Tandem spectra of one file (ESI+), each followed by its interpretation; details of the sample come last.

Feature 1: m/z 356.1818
• 239.1029 → 1.00 (C11H15N2O4+);
• 259.1293 → 0.91 (C11H19N2O5+ (loss of C5H7NO));
• 183.1130 → 0.83 (C9H15N2O2+);
• 356.1816 → 0.83 (precursor);
• 129.1023 → 0.70 (C6H13N2O+);
• 209.1287 → 0.54 (C11H17N2O2+);
• 181.1337 → 0.48 (C10H17N2O+);
• 153.1389 → 0.43 (C9H17N2+);
• 211.1079 → 0.42 (C10H15N2O3+);
• 240.1345 → 0.38 (C11H18N3O3+);
• 130.0864 → 0.30 (C6H12NO2+);
• 116.0707 → 0.26 (C5H10NO2+);
• 241.1187 → 0.21 (C11H17N2O4+);
• 289.0484 → 0.18
Interpretation: Likely formula C16H25N3O6 ([M+H]+, ion C16H26N3O6+). Observed at 40 s.

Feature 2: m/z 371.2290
• 371.2292 → 1.00 (precursor);
• 147.1130 → 0.39 (C6H15N2O2+);
• 130.0864 → 0.25 (C6H12NO2+);
• 129.1024 → 0.25 (C6H13N2O+);
• 197.1287 → 0.15 (C10H17N2O2+);
• 110.0714 → 0.04 (C5H8N3+);
• 175.1192 → 0.02 (C6H15N4O2+);
• 183.1494 → 0.02 (C10H19N2O+);
• 141.1023 → 0.02 (C7H13N2O+);
• 192.0326 → 0.02;
• 225.1235 → 0.02 (C11H17N2O3+);
• 116.0707 → 0.02 (C5H10NO2+);
• 270.1814 → 0.02 (C13H24N3O3+);
• 129.0661 → 0.02 (C5H9N2O2+)
Interpretation: Likely formula C17H30N4O5 ([M+H]+, ion C17H31N4O5+). Class: Polypeptides. Observed at 38 s.
Possible structures for C17H30N4O5 [M+H]+ (probability): Pyroglutamylisoleucyllysine, CCC(C)C(NC(=O)C1CCC(=O)N1)C(=O)NC(CCCCN)C(=O)O (24%) | PyroGlu-Leu-Lys, CC(C)CC(NC(=O)C1CCC(=O)N1)C(=O)NC(CCCCN)C(=O)O (18%) | not listed (58%)

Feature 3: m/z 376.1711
• 217.0823 → 1.00 (C8H13N2O5+);
• 245.0772 → 0.39 (C9H13N2O6+);
• 181.0610 → 0.32 (C8H9N2O3+);
• 132.1021 → 0.23 (C6H14NO2+);
• 199.0715 → 0.22 (C8H11N2O4+);
• 294.1451 → 0.13 (C14H20N3O4+ (loss of CH6O4));
• 102.0551 → 0.10 (C4H8NO2+);
• 243.1342 → 0.09 (C11H19N2O4+);
• 279.1343 → 0.09 (C14H19N2O4+ (loss of CH7NO4));
• 227.0668 → 0.08 (C9H11N2O5+);
• 312.1558 → 0.08 (C14H22N3O5+ (loss of CH2O2 + H2O));
• 307.0378 → 0.07;
• 247.1292 → 0.07 (C10H19N2O5+);
• 209.0560 → 0.06
Interpretation: Likely formula C15H25N3O8 ([M+H]+, ion C15H26N3O8+). Observed at 67 s.

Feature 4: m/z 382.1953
• 382.1953 → 1.00 (precursor);
• 283.1268 → 0.44 (C11H20N2NaO5+ (loss of C5H9NO));
• 173.1287 → 0.36 (C8H17N2O2+);
• 253.1526 → 0.24 (C11H22N2NaO3+);
• 265.1163 → 0.09 (C11H18N2NaO4+);
• 201.1236 → 0.08 (C9H17N2O3+);
• 365.1686 → 0.07 (C16H26N2NaO6+ (loss of NH3));
• 364.1843 → 0.07 (C16H27N3NaO5+ (loss of H2O));
• 129.1024 → 0.06 (C6H13N2O+);
• 250.1025 → 0.04;
• 110.0715 → 0.04 (C5H8N3+);
• 222.1071 → 0.04;
• 266.1004 → 0.04 (C11H17NNaO5+);
• 249.0986 → 0.04
Interpretation: Likely formula C16H29N3O6 ([M+Na]+, ion C16H29N3NaO6+). Observed at 101 s.

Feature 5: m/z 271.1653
• 112.0758 → 1.00 (C6H10NO+);
• 271.1651 → 0.62 (precursor);
• 174.1127 → 0.14 (C8H16NO3+ (loss of C5H7NO));
• 225.1600 → 0.13 (C12H21N2O2+ (loss of CH2O2));
• 253.1550 → 0.05 (C13H21N2O3+ (loss of H2O));
• 113.0791 → 0.03;
• 112.1121 → 0.02
Interpretation: Likely formula C13H22N2O4 ([M+H]+, ion C13H23N2O4+). Observed at 87 s.

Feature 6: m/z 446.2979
• 216.1346 → 1.00 (C9H18N3O3+);
• 129.1023 → 0.83 (C6H13N2O+);
• 315.2030 → 0.56 (C14H27N4O4+);
• 297.1924 → 0.28 (C14H25N4O3+);
• 446.2980 → 0.26 (precursor);
• 198.1238 → 0.14 (C9H16N3O2+);
• 256.1658 → 0.13 (C12H22N3O3+);
• 231.1706 → 0.12 (C11H23N2O3+);
• 205.0820 → 0.09 (C7H13N2O5+);
• 215.1392 → 0.09 (C10H19N2O3+);
• 171.1131 → 0.07 (C8H15N2O2+);
• 280.1660 → 0.07;
• 217.1385 → 0.06;
• 183.1494 → 0.06 (C10H19N2O+)
Interpretation: Likely formula C20H39N5O6 ([M+H]+, ion C20H40N5O6+). Observed at 42 s.

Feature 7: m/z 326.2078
• 213.1236 → 1.00 (C10H17N2O3+);
• 183.1494 → 0.40 (C10H19N2O+);
• 211.1444 → 0.39 (C11H19N2O2+);
• 116.0707 → 0.08 (C5H10NO2+);
• 326.2080 → 0.07 (precursor);
• 136.0620 → 0.06;
• 214.1272 → 0.05;
• 126.0551 → 0.03;
• 195.1129 → 0.03;
• 184.1528 → 0.02;
• 212.1481 → 0.02
Interpretation: Likely formula C16H27N3O4 ([M+H]+, ion C16H28N3O4+). Class: Polypeptides. Observed at 37 s.
Possible structures for C16H27N3O4 [M+H]+ (probability): Ile-Pro-Pro, CCC(C)C(N)C(=O)N1CCCC1C(=O)N1CCCC1C(=O)O (47%) | Leu-Pro-Pro, CC(C)CC(N)C(=O)N1CCCC1C(=O)N1CCCC1C(=O)O (32%) | not listed (21%)

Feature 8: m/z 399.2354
• 399.2355 → 1.00 (precursor);
• 286.1512 → 0.60 (C11H20N5O4+);
• 268.1407 → 0.10 (C11H18N5O3+);
• 251.1141 → 0.05 (C11H15N4O3+);
• 287.1548 → 0.04;
• 209.0922 → 0.04 (C10H13N2O3+);
• 129.1023 → 0.03 (C6H13N2O+);
• 132.1021 → 0.02;
• 245.1135 → 0.02;
• 116.0707 → 0.02;
• 240.1457 → 0.02;
• 110.0714 → 0.02;
• 229.1549 → 0.02;
• 365.1813 → 0.02
Interpretation: Likely formula C17H30N6O5 ([M+H]+, ion C17H31N6O5+). Observed at 109 s.

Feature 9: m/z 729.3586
• 227.1143 → 1.00 (C9H15N4O3+);
• 729.3569 → 0.66 (precursor);
• 124.0871 → 0.33 (C6H10N3+);
• 356.1573 → 0.27 (C14H22N5O6+);
• 338.1462 → 0.19;
• 566.2939 → 0.17 (C25H40N7O8+);
• 654.3247 → 0.16 (C32H44N7O8+ (loss of C2H5NO2));
• 626.3307 → 0.14 (C31H44N7O7+);
• 281.1251 → 0.13;
• 263.1143 → 0.09 (C12H15N4O3+);
• 242.1292 → 0.09 (C14H16N3O+);
• 711.3464 → 0.08 (C34H47N8O9+ (loss of H2O));
• 261.1238 → 0.07 (C14H17N2O3+);
• 209.1035 → 0.06 (C9H13N4O2+)
Interpretation: Likely formula C34H48N8O10 ([M+H]+, ion C34H49N8O10+). Class: Polypeptides. Observed at 96 s.

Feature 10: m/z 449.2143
• 449.2149 → 1.00 (precursor);
• 286.1512 → 0.69 (C11H20N5O4+);
• 330.2139 → 0.17;
• 268.1407 → 0.14 (C11H18N5O3+);
• 238.0937 → 0.14 (C9H12N5O3+);
• 182.0815 → 0.08 (C9H12NO3+);
• 209.0922 → 0.07 (C10H13N2O3+);
• 287.1548 → 0.06;
• 129.1024 → 0.06 (C6H13N2O+);
• 251.1149 → 0.05 (C11H15N4O3+);
• 240.1456 → 0.04 (C10H18N5O2+);
• 136.0759 → 0.04 (C8H10NO+);
• 127.0867 → 0.04 (C6H11N2O+);
• 227.1393 → 0.04 (C11H19N2O3+)
Interpretation: Likely formula C20H28N6O6 ([M+H]+, ion C20H29N6O6+). Observed at 51 s.

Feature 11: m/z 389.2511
• 389.2510 → 1.00 (precursor);
• 276.1669 → 0.92 (C10H22N5O4+);
• 102.0550 → 0.80 (C4H8NO2+);
• 243.1341 → 0.65 (C11H19N2O4+);
• 130.0499 → 0.60 (C5H8NO3+);
• 197.1285 → 0.48 (C10H17N2O2+);
• 241.0821 → 0.35;
• 112.0393 → 0.32 (C5H6NO2+);
• 199.0714 → 0.29 (C8H11N2O4+);
• 132.1020 → 0.21 (C6H14NO2+);
• 129.1023 → 0.20 (C6H13N2O+);
• 241.1295 → 0.17 (C10H17N4O3+);
• 217.1337 → 0.16 (C13H17N2O+);
• 258.1561 → 0.11 (C10H20N5O3+)
Interpretation: Best ion formula, uncertain: C16H33N6O5+. Observed at 117 s.

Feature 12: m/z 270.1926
• 270.1927 → 1.00 (precursor);
• 211.1443 → 0.38 (C11H19N2O2+ (loss of CH5N3));
• 253.1662 → 0.14 (C12H21N4O2+ (loss of NH3));
• 183.1493 → 0.04 (C10H19N2O+ (loss of C2H5N3O));
• 210.1603 → 0.03 (C11H20N3O+ (loss of CH4N2O));
• 212.1478 → 0.02;
• 103.0391 → 0.02;
• 116.0707 → 0.02 (C5H10NO2+);
• 207.1229 → 0.01;
• 182.1653 → 0.01;
• 254.1700 → 0.01;
• 133.0860 → 0.01;
• 228.1707 → 0.01;
• 229.1550 → 0.01
Interpretation: Likely formula C12H23N5O2 ([M+H]+, ion C12H24N5O2+). Class: Carboxylic acids and derivatives. Observed at 60 s.
Possible structures for C12H23N5O2 [M+H]+ (probability): cyclo(L-Leu-Arg), CC(C)CC1NC(=O)C(CCCNC(=N)N)NC1=O (42%) | CCC(C)C1NC(=O)C(CCCNC(=N)N)NC1=O (in silico) (4%) | not listed (54%)

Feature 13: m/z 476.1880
• 301.1397 → 1.00 (C13H21N2O6+);
• 138.0551 → 0.98 (C7H8NO2+);
• 148.0605 → 0.93 (C5H10NO4+);
• 168.0657 → 0.47 (C8H10NO3+);
• 186.0762 → 0.40 (C8H12NO4+);
• 329.1346 → 0.30 (C14H21N2O7+);
• 144.0657 → 0.28 (C6H10NO3+);
• 244.0931 → 0.19;
• 116.0708 → 0.12 (C5H10NO2+);
• 102.0550 → 0.11 (C4H8NO2+);
• 133.0609 → 0.11;
• 126.0551 → 0.11 (C6H8NO2+);
• 233.1500 → 0.10;
• 130.0500 → 0.09 (C5H8NO3+)
Interpretation: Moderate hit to (anNAM)-Ae, CC(=O)NC1C2OCC(O2)C(O)C1OC(C)C(=O)NC(C)C(=O)NC(CCC(=O)O)C(=O)O; C19H29N3O11 as [M+H]+. The formula is firmer than the structure. Belongs to Organic acids and derivatives / Carboxylic acids and derivatives. Observed at 69 s.

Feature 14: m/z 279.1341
• 116.0707 → 1.00 (C5H10NO2+ (piece *N1CCCC1C(=O)O));
• 136.0758 → 0.85 (C8H10NO+ tyrosine immonium);
• 279.1342 → 0.19 (precursor);
• 262.1076 → 0.06 (C14H16NO4+ (loss of NH3));
• 147.0441 → 0.05 (C9H7O2+);
• 114.0551 → 0.04 (C5H8NO2+ (piece *N1CCCC1C(=O)O));
• 137.0791 → 0.04;
• 117.0739 → 0.03;
• 261.0872 → 0.03;
• 119.0492 → 0.03 (C8H7O+);
• 121.0649 → 0.02 (C8H9O+)
Interpretation: [M+H]+, C14H18N2O4, NC(Cc1ccc(O)cc1)C(=O)N1CCCC1C(=O)O, tyrosyl-proline [level 2]. Class: Organic acids and derivatives / Carboxylic acids and derivatives. Observed at 36 s.

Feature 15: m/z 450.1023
• 238.0936 → 1.00 (C9H12N5O3+);
• 178.0724 → 0.28 (C7H8N5O+);
• 206.0674 → 0.11 (C8H8N5O2+);
• 239.0975 → 0.06;
• 286.1513 → 0.03;
• 330.2140 → 0.02
Interpretation: Likely formula C14H20N5O10P ([M+H]+, ion C14H21N5O10P+). Observed at 58 s.

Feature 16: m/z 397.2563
• 397.2564 → 1.00 (precursor);
• 314.1827 → 0.19 (C13H24N5O4+ (loss of C5H9N));
• 129.1024 → 0.12 (C6H13N2O+);
• 175.1193 → 0.10 (C6H15N4O2+);
• 110.0715 → 0.10 (C5H8N3+);
• 380.2297 → 0.09 (C18H30N5O4+ (loss of NH3));
• 195.1495 → 0.08 (C11H19N2O+);
• 223.1444 → 0.06 (C12H19N2O2+);
• 249.0985 → 0.05;
• 156.0771 → 0.05 (C6H10N3O2+);
• 120.0810 → 0.04 (C8H10N+);
• 221.1035 → 0.04 (C10H13N4O2+);
• 304.1780 → 0.04 (C15H22N5O2+ (loss of C3H11NO2));
• 167.1545 → 0.03 (C10H19N2+)
Interpretation: Best ion formula, uncertain: C18H33N6O4+. Observed at 38 s.

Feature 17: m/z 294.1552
• 132.1021 → 1.00 (C6H14NO2+);
• 258.1339 → 0.84 (C12H20NO5+ (loss of 2 H2O));
• 247.1080 → 0.67;
• 230.1390 → 0.62 (C11H20NO4+ (loss of CH2O2 + H2O));
• 136.0758 → 0.58 (C8H10NO+);
• 276.1445 → 0.54 (C12H22NO6+ (loss of H2O));
• 174.1127 → 0.52 (C8H16NO3+);
• 128.1071 → 0.36 (C7H14NO+);
• 248.1116 → 0.28;
• 275.1030 → 0.20;
• 107.0493 → 0.20 (C7H7O+);
• 212.1284 → 0.18 (C11H18NO3+ (loss of CH6O4));
• 129.1024 → 0.17;
• 137.0791 → 0.10
Interpretation: Likely formula C12H23NO7 ([M+H]+, ion C12H24NO7+). Observed at 37 s.

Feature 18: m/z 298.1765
• 167.1545 → 1.00 (C10H19N2+);
• 195.1494 → 0.88 (C11H19N2O+);
• 298.1765 → 0.73 (precursor);
• 223.1444 → 0.71 (C12H19N2O2+ (loss of C2H5NO2));
• 201.1235 → 0.31 (C9H17N2O3+ (loss of C5H7NO));
• 224.1479 → 0.06;
• 168.1579 → 0.06;
• 196.1526 → 0.04;
• 167.0816 → 0.03;
• 275.1183 → 0.03;
• 100.0757 → 0.03;
• 211.1443 → 0.02
Interpretation: Best ion formula, uncertain: C14H24N3O4+. Observed at 90 s.

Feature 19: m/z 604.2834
• 374.1198 → 1.00 (C14H20N3O9+);
• 243.1343 → 0.97 (C11H19N2O4+);
• 245.0771 → 0.93 (C9H13N2O6+);
• 316.1508 → 0.53 (C13H22N3O6+);
• 344.1454 → 0.49 (C14H22N3O7+);
• 215.1030 → 0.39 (C9H15N2O4+);
• 604.2781 → 0.35 (precursor);
• 217.0824 → 0.32 (C8H13N2O5+);
• 473.1885 → 0.32 (C19H29N4O10+);
• 129.1024 → 0.29 (C6H13N2O+);
• 261.1447 → 0.27 (C11H21N2O5+);
• 132.1022 → 0.20 (C6H14NO2+);
• 197.1287 → 0.20 (C10H17N2O2+);
• 102.0550 → 0.20 (C4H8NO2+)
Interpretation: Likely formula C25H41N5O12 ([M+H]+, ion C25H42N5O12+). Class: Carboxylic acids and derivatives. Observed at 118 s.

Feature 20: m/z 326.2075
• 213.1236 → 1.00 (C10H17N2O3+);
• 183.1494 → 0.43 (C10H19N2O+);
• 211.1443 → 0.41 (C11H19N2O2+);
• 116.0707 → 0.08 (C5H10NO2+);
• 326.2076 → 0.07 (precursor);
• 214.1271 → 0.05;
• 126.0551 → 0.03;
• 184.1528 → 0.03;
• 212.1480 → 0.03;
• 166.0613 → 0.02
Interpretation: Likely formula C16H27N3O4 ([M+H]+, ion C16H28N3O4+). Class: Polypeptides. Observed at 58 s.
Possible structures for C16H27N3O4 [M+H]+ (probability): Ile-Pro-Pro, CCC(C)C(N)C(=O)N1CCCC1C(=O)N1CCCC1C(=O)O (47%) | Leu-Pro-Pro, CC(C)CC(N)C(=O)N1CCCC1C(=O)N1CCCC1C(=O)O (32%) | not listed (21%)

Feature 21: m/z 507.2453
• 344.1819 → 1.00 (C15H26N3O6+);
• 261.1236 → 0.91 (C14H17N2O3+);
• 233.1287 → 0.81 (C13H17N2O2+);
• 197.1286 → 0.81 (C10H17N2O2+);
• 507.2451 → 0.63 (precursor);
• 169.1337 → 0.44 (C9H17N2O+);
• 136.0758 → 0.42 (C8H10NO+);
• 247.1290 → 0.31 (C10H19N2O5+);
• 360.1921 → 0.28 (C19H26N3O4+);
• 310.1765 → 0.17 (C15H24N3O4+);
• 148.0605 → 0.16 (C5H10NO4+);
• 213.1235 → 0.13 (C10H17N2O3+);
• 129.1023 → 0.12 (C6H13N2O+);
• 345.1858 → 0.11
Interpretation: Likely formula C24H34N4O8 ([M+H]+, ion C24H35N4O8+). Class: Polypeptides. Observed at 103 s.
Possible structures for C24H34N4O8 [M+H]+ (probability): CC(C)C(NC(=O)C1CCCN1C(=O)C(N)Cc1ccc(O)cc1)C(=O)NC(CCC(=O)O)C(=O)O (in silico) (16%) | not listed (84%)

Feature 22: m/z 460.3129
• 129.1024 → 1.00 (C6H13N2O+);
• 230.1503 → 0.85 (C10H20N3O3+);
• 329.2188 → 0.55 (C15H29N4O4+);
• 460.3135 → 0.20 (precursor);
• 212.1396 → 0.18 (C10H18N3O2+);
• 311.2082 → 0.16 (C15H27N4O3+);
• 256.1661 → 0.14 (C12H22N3O3+);
• 215.1396 → 0.09 (C10H19N2O3+);
• 231.1705 → 0.08 (C11H23N2O3+);
• 183.1493 → 0.08 (C10H19N2O+);
• 330.2219 → 0.07;
• 187.1078 → 0.07 (C8H15N2O3+);
• 294.1815 → 0.07;
• 231.1543 → 0.07
Interpretation: Likely formula C21H41N5O6 ([M+H]+, ion C21H42N5O6+). Observed at 55 s.

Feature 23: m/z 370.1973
• 167.1545 → 1.00 (C10H19N2+);
• 195.1493 → 0.92 (C11H19N2O+);
• 223.1444 → 0.85 (C12H19N2O2+);
• 370.1976 → 0.39 (precursor);
• 273.1447 → 0.35 (C12H21N2O5+ (loss of C5H7NO));
• 147.0765 → 0.16 (C5H11N2O3+);
• 130.0500 → 0.11 (C5H8NO3+);
• 329.0436 → 0.10;
• 129.1024 → 0.09 (C6H13N2O+);
• 301.0481 → 0.08;
• 354.2395 → 0.08;
• 197.1287 → 0.08 (C10H17N2O2+);
• 141.1025 → 0.07 (C7H13N2O+);
• 196.1526 → 0.06
Interpretation: Likely formula C17H27N3O6 ([M+H]+, ion C17H28N3O6+). Observed at 84 s.

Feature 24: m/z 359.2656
• 129.1024 → 1.00 (C6H13N2O+);
• 359.2656 → 0.26 (precursor);
• 228.1710 → 0.15 (C11H22N3O2+);
• 183.1494 → 0.13 (C10H19N2O+);
• 145.0497 → 0.06 (C6H9O4+);
• 211.1443 → 0.06 (C11H19N2O2+);
• 231.1706 → 0.05 (C11H23N2O3+);
• 130.1057 → 0.04;
• 246.1817 → 0.03;
• 101.1075 → 0.03;
• 210.1603 → 0.03;
• 127.0391 → 0.03;
• 185.1650 → 0.02;
• 342.2393 → 0.02
Interpretation: Ion formula C17H35N4O4+; adduct and structure open. Observed at 38 s.

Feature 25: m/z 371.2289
• 155.0816 → 1.00 (C7H11N2O2+);
• 129.1023 → 0.83 (C6H13N2O+);
• 240.1345 → 0.71 (C11H18N3O3+);
• 127.0867 → 0.47 (C6H11N2O+);
• 371.2288 → 0.42 (precursor);
• 254.1501 → 0.33 (C12H20N3O3+);
• 148.0605 → 0.32 (C5H10NO4+);
• 197.1286 → 0.27 (C10H17N2O2+);
• 222.1239 → 0.22 (C11H16N3O2+);
• 258.1451 → 0.22 (C11H20N3O4+);
• 226.1553 → 0.19 (C11H20N3O2+);
• 130.0500 → 0.11 (C5H8NO3+);
• 102.0551 → 0.08 (C4H8NO2+);
• 353.2180 → 0.07 (C17H29N4O4+ (loss of H2O))
Interpretation: Likely formula C17H30N4O5 ([M+H]+, ion C17H31N4O5+). Class: Polypeptides. Observed at 102 s.

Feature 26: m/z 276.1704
• 259.1443 → 1.00 (C15H19N2O2+ (loss of NH3));
• 276.1708 → 0.60 (precursor);
• 231.1494 → 0.10 (C14H19N2O+ (loss of CH3NO));
• 260.1478 → 0.10;
• 129.1023 → 0.09 (C6H13N2O+);
• 120.0808 → 0.08 (C8H10N+);
• 175.0867 → 0.05 (C10H11N2O+);
• 193.9301 → 0.05;
• 203.0816 → 0.04 (C11H11N2O2+ (loss of C4H11N));
• 211.9407 → 0.03;
• 113.9637 → 0.03;
• 211.9309 → 0.03;
• 173.1285 → 0.02;
• 128.1071 → 0.02
Interpretation: Likely formula C15H21N3O2 ([M+H]+, ion C15H22N3O2+). Class: Carboxylic acids and derivatives. Observed at 61 s.
Possible structures for C15H21N3O2 [M+H]+ (probability): 3-(4-aminobutyl)-6-benzylpiperazine-2,5-dione, NCCCCC1NC(=O)C(Cc2ccccc2)NC1=O (39%) | not listed (61%)

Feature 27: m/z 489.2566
• 247.1292 → 1.00 (C10H19N2O5+);
• 148.0606 → 0.58 (C5H10NO4+);
• 215.1394 → 0.57 (C10H19N2O3+);
• 243.1343 → 0.51 (C11H19N2O4+);
• 261.1449 → 0.36 (C11H21N2O5+);
• 229.1186 → 0.30 (C10H17N2O4+);
• 201.1236 → 0.18 (C9H17N2O3+);
• 129.1023 → 0.14 (C6H13N2O+);
• 225.1238 → 0.13 (C11H17N2O3+);
• 197.1287 → 0.12 (C10H17N2O2+);
• 296.1970 → 0.09 (C15H26N3O3+);
• 324.1919 → 0.08 (C16H26N3O4+);
• 213.1235 → 0.07 (C10H17N2O3+);
• 248.1329 → 0.06
Interpretation: Likely formula C21H36N4O9 ([M+H]+, ion C21H37N4O9+). Class: Polypeptides. Observed at 82 s.

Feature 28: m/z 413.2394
• 413.2393 → 1.00 (precursor);
• 316.1871 → 0.64 (C14H26N3O5+ (loss of C5H7NO));
• 199.1079 → 0.29 (C9H15N2O3+);
• 219.1343 → 0.27 (C9H19N2O4+);
• 314.1716 → 0.23 (C14H24N3O5+ (loss of C5H9NO));
• 195.1129 → 0.13 (C10H15N2O2+);
• 296.1607 → 0.13 (C14H22N3O4+);
• 126.0551 → 0.13 (C6H8NO2+);
• 129.1024 → 0.10 (C6H13N2O+);
• 201.1235 → 0.10 (C9H17N2O3+);
• 171.1131 → 0.10 (C8H15N2O2+);
• 110.0714 → 0.09 (C5H8N3+);
• 298.1769 → 0.09 (C14H24N3O4+);
• 395.2292 → 0.08 (C19H31N4O5+ (loss of H2O))
Interpretation: Likely formula C19H32N4O6 ([M+H]+, ion C19H33N4O6+). Class: Polypeptides. Observed at 88 s.
Possible structures for C19H32N4O6 [M+H]+ (probability): CC(C)C(NC(=O)C(NC(=O)C1CCCN1C(=O)C1CCCN1)C(C)O)C(=O)O (in silico) (20%) | not listed (80%)

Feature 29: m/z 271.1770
• 271.1771 → 1.00 (precursor);
• 112.0758 → 0.24 (C6H10NO+);
• 228.1710 → 0.12 (C11H22N3O2+ (loss of HNCO));
• 112.0869 → 0.05 (C5H10N3+);
• 225.1712 → 0.04 (C11H21N4O+ (loss of CH2O2));
• 254.1501 → 0.03 (C12H20N3O3+ (loss of NH3));
• 174.1128 → 0.03 (C8H16NO3+ (loss of C4H7N3));
• 225.1599 → 0.03;
• 158.0927 → 0.03 (C6H12N3O2+);
• 253.1548 → 0.01;
• 128.1070 → 0.01 (C7H14NO+);
• 208.1447 → 0.01 (C11H18N3O+ (loss of CH5NO2));
• 129.1025 → 0.01;
• 140.0818 → 0.01
Interpretation: Best ion formula, uncertain: C12H23N4O3+. Observed at 97 s.

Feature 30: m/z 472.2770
• 298.1764 → 1.00 (C14H24N3O4+);
• 280.1658 → 1.00 (C14H22N3O3+);
• 185.0922 → 0.81 (C8H13N2O3+);
• 167.0817 → 0.61 (C8H11N2O2+);
• 369.2502 → 0.41 (C18H33N4O4+);
• 213.1599 → 0.33 (C11H21N2O2+);
• 472.2771 → 0.29 (precursor);
• 397.2450 → 0.25 (C19H33N4O5+ (loss of C2H5NO2));
• 129.1023 → 0.24 (C6H13N2O+);
• 185.1650 → 0.22 (C10H21N2O+);
• 175.1079 → 0.20 (C7H15N2O3+);
• 157.0973 → 0.16 (C7H13N2O2+);
• 299.1800 → 0.10;
• 288.1909 → 0.10
Interpretation: Likely formula C21H37N5O7 ([M+H]+, ion C21H38N5O7+). Observed at 103 s.

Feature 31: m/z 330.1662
• 106.0500 → 1.00 (C3H8NO3+);
• 197.1286 → 0.84 (C10H17N2O2+);
• 183.1494 → 0.23 (C10H19N2O+);
• 312.1557 → 0.18 (C14H22N3O5+ (loss of H2O));
• 225.1236 → 0.15 (C11H17N2O3+);
• 229.1550 → 0.10 (C11H21N2O3+);
• 211.1443 → 0.10 (C11H19N2O2+);
• 141.0659 → 0.07 (C6H9N2O2+);
• 129.0659 → 0.07 (C5H9N2O2+);
• 271.1652 → 0.06 (C13H23N2O4+ (loss of CHNO2));
• 198.1319 → 0.06;
• 217.1188 → 0.04 (C9H17N2O4+);
• 201.1236 → 0.04 (C9H17N2O3+);
• 171.1129 → 0.04 (C8H15N2O2+)
Interpretation: Likely formula C14H23N3O6 ([M+H]+, ion C14H24N3O6+). Observed at 86 s.

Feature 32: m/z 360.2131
• 215.1392 → 1.00 (C10H19N2O3+);
• 197.1285 → 0.76 (C10H17N2O2+);
• 118.0863 → 0.75 (C5H12NO2+);
• 225.1235 → 0.15 (C11H17N2O3+);
• 243.1341 → 0.12 (C11H19N2O4+);
• 129.0659 → 0.11 (C5H9N2O2+);
• 216.1428 → 0.07;
• 129.1023 → 0.05 (C6H13N2O+);
• 198.1320 → 0.05;
• 231.1705 → 0.04;
• 102.0550 → 0.03;
• 170.1177 → 0.03;
• 213.1235 → 0.03;
• 119.0897 → 0.03
Interpretation: Likely formula C16H29N3O6 ([M+H]+, ion C16H30N3O6+). Observed at 100 s.
Possible structures for C16H29N3O6 [M+H]+ (probability): Glu-Leu-Val, CC(C)CC(NC(=O)C(N)CCC(=O)O)C(=O)NC(C(=O)O)C(C)C (20%) | Glu-Ile-Val, CCC(C)C(NC(=O)C(N)CCC(=O)O)C(=O)NC(C(=O)O)C(C)C (7%) | not listed (73%)

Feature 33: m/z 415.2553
• 199.1078 → 1.00 (C9H15N2O3+);
• 298.1763 → 0.93 (C14H24N3O4+);
• 171.1129 → 0.90 (C8H15N2O2+);
• 314.2076 → 0.65 (C15H28N3O4+);
• 197.1286 → 0.62 (C10H17N2O2+);
• 217.1549 → 0.56 (C10H21N2O3+);
• 415.2552 → 0.52 (precursor);
• 169.1337 → 0.31 (C9H17N2O+);
• 280.1657 → 0.16 (C14H22N3O3+);
• 155.0816 → 0.11 (C7H11N2O2+);
• 299.1800 → 0.09;
• 397.2448 → 0.09 (C19H33N4O5+ (loss of H2O));
• 316.1869 → 0.07 (C14H26N3O5+ (loss of C5H9NO));
• 315.2111 → 0.06
Interpretation: Likely formula C19H34N4O6 ([M+H]+, ion C19H35N4O6+). Class: Polypeptides. Observed at 108 s.
Possible structures for C19H34N4O6 [M+H]+ (probability): CC(C)C(NC(=O)C(NC(=O)C1CCCN1C(=O)C(N)C(C)O)C(C)C)C(=O)O (in silico) (18%) | not listed (82%)

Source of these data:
Sample origin: Variovorax sp. OV700
MS platform: Q Exactive
This injection: medium: R2A; extract: methanol-water (1:1); material: culture supernatant; method: C18 reverse phase, positive mode, Q Exactive; strain: Variovorax sp. OV700
Data set: Populus trees 153 microbial isolates
Keywords: Populus tree, Plant-microbiome
